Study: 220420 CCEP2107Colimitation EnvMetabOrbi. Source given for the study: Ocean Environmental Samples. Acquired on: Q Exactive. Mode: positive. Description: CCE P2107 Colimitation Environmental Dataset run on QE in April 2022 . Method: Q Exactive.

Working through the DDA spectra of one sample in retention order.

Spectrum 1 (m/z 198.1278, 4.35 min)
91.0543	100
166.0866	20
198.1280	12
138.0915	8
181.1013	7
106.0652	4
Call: Ion formula C14H16N+; adduct and structure open.
Peak assignments: m/z 198.1280 precursor; m/z 181.1013 C14H13+ (loss of NH3); m/z 106.0652 C7H8N+ (loss of C7H8); m/z 91.0543 C7H7+ (loss of C7H9N)

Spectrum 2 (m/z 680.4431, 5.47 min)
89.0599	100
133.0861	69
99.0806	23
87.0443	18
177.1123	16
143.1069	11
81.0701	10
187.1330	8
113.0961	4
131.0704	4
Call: Likely formula C30H62O15 ([M+NH4]+, ion C30H66NO15+).
Candidates for C30H62O15 [M+NH4]+, with the chance of each: CCC(COCCOCCOCCOCCO)(COCCOCCOCCOCCO)COCCOCCOCCOCCO (in silico), p=10%; OCCOCCOCCOCCOCCOCCOCCCCOCCOCCOCCOCCOCCOCCOCCO, p=4%; none of these, p=86%
Peak assignments: m/z 187.1330 C10H19O3+; m/z 177.1123 C8H17O4+; m/z 143.1069 C8H15O2+; m/z 133.0861 C6H13O3+; m/z 113.0961 C7H13O+; m/z 99.0806 C6H11O+; m/z 89.0599 C4H9O2+; m/z 87.0443 C4H7O2+; m/z 81.0701 C6H9+

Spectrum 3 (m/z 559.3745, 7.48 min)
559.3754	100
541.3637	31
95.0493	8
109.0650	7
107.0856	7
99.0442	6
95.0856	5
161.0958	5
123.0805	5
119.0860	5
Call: Tentative composition C32H51N2O6+.
Peak assignments: m/z 559.3754 precursor; m/z 541.3637 C32H49N2O5+ (loss of H2O); m/z 161.0958 C11H13O+; m/z 123.0805 C8H11O+; m/z 119.0860 C9H11+; m/z 109.0650 C7H9O+; m/z 107.0856 C8H11+; m/z 99.0442 C5H7O2+; m/z 95.0856 C7H11+; m/z 95.0493 C6H7O+

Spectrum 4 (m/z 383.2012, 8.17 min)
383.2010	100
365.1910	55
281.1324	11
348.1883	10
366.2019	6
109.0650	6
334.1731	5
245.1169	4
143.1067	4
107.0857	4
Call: Precursor ion composition C27H27O2+; no structure assigned.
Peak assignments: m/z 383.2010 precursor; m/z 365.1910 C27H25O+ (loss of H2O); m/z 348.1883 C27H24+•; m/z 281.1324 C22H17+ (loss of C5H10O2); m/z 143.1067 C8H15O2+; m/z 109.0650 C7H9O+; m/z 107.0857 C8H11+

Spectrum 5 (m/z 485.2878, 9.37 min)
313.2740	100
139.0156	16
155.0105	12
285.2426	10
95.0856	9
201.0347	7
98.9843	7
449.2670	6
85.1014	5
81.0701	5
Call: [M+H]+ of C22H45O9P. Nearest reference: LPG 16:0; the fit is partial.
Peak assignments: m/z 449.2670 C22H42O7P+ (loss of 2 H2O); m/z 313.2740 C19H37O3+ (loss of C3H9O6P); m/z 155.0105 C3H8O5P+

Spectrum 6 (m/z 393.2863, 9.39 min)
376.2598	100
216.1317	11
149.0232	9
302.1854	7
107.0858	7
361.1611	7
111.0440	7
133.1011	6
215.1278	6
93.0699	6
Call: Tentative composition C21H37N4O3+.
Peak assignments: m/z 376.2598 C21H34N3O3+ (loss of NH3); m/z 149.0232 C8H5O3+; m/z 133.1011 C10H13+; m/z 111.0440 C6H7O2+; m/z 107.0858 C8H11+; m/z 93.0699 C7H9+

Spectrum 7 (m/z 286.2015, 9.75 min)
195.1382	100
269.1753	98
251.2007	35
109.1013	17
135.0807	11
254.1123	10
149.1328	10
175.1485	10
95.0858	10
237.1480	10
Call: Likely formula C15H24O4 ([M+NH4]+, ion C15H28NO4+).
Peak assignments: m/z 269.1753 C15H25O4+ (loss of NH3); m/z 237.1480 C14H21O3+ (loss of CH7NO); m/z 195.1382 C12H19O2+ (loss of C3H9NO2); m/z 175.1485 C13H19+ (loss of C2H9NO4); m/z 149.1328 C11H17+ (loss of C4H11NO4); m/z 135.0807 C9H11O+ (loss of C6H17NO3); m/z 109.1013 C8H13+ (loss of C7H15NO4); m/z 95.0858 C7H11+ (loss of C8H17NO4)

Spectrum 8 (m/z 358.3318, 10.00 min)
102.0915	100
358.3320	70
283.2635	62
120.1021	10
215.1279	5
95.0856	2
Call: Likely formula C21H43NO3 ([M+H]+, ion C21H44NO3+).
Peak assignments: m/z 358.3320 precursor; m/z 283.2635 C18H35O2+ (loss of C3H9NO); m/z 120.1021 C5H14NO2+; m/z 102.0915 C5H12NO+

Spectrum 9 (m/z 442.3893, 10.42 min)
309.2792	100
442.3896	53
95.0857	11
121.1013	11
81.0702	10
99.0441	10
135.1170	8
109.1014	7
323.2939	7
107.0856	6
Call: Ion formula C26H52NO4+; adduct and structure open.
Peak assignments: m/z 442.3896 precursor; m/z 323.2939 C21H39O2+ (loss of C5H13NO2); m/z 309.2792 C20H37O2+ (loss of C6H15NO2); m/z 135.1170 C10H15+; m/z 121.1013 C9H13+; m/z 109.1014 C8H13+; m/z 107.0856 C8H11+; m/z 99.0441 C5H7O2+; m/z 95.0857 C7H11+; m/z 81.0702 C6H9+

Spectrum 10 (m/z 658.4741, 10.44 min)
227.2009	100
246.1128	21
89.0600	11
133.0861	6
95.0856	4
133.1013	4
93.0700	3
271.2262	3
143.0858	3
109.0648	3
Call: Ion formula C32H68NO12+; adduct and structure open.
Peak assignments: m/z 246.1128 C14H16NO3+; m/z 227.2009 C14H27O2+; m/z 133.0861 C6H13O3+; m/z 95.0856 C7H11+; m/z 89.0600 C4H9O2+

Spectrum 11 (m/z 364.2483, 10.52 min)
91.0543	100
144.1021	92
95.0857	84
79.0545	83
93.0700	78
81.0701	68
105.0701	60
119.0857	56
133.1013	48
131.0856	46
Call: Ion formula C21H34NO4+; adduct and structure open.
Peak assignments: m/z 133.1013 C10H13+; m/z 131.0856 C10H11+; m/z 119.0857 C9H11+; m/z 105.0701 C8H9+; m/z 95.0857 C7H11+; m/z 93.0700 C7H9+; m/z 91.0543 C7H7+; m/z 81.0701 C6H9+; m/z 79.0545 C6H7+

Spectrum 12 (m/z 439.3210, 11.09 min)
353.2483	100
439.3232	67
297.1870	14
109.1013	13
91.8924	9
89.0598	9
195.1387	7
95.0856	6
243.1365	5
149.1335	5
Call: Ion formula C29H43O3+; adduct and structure open.
Peak assignments: m/z 439.3232 precursor; m/z 353.2483 C24H33O2+ (loss of C5H10O); m/z 195.1387 C12H19O2+; m/z 149.1335 C11H17+; m/z 109.1013 C8H13+; m/z 95.0856 C7H11+
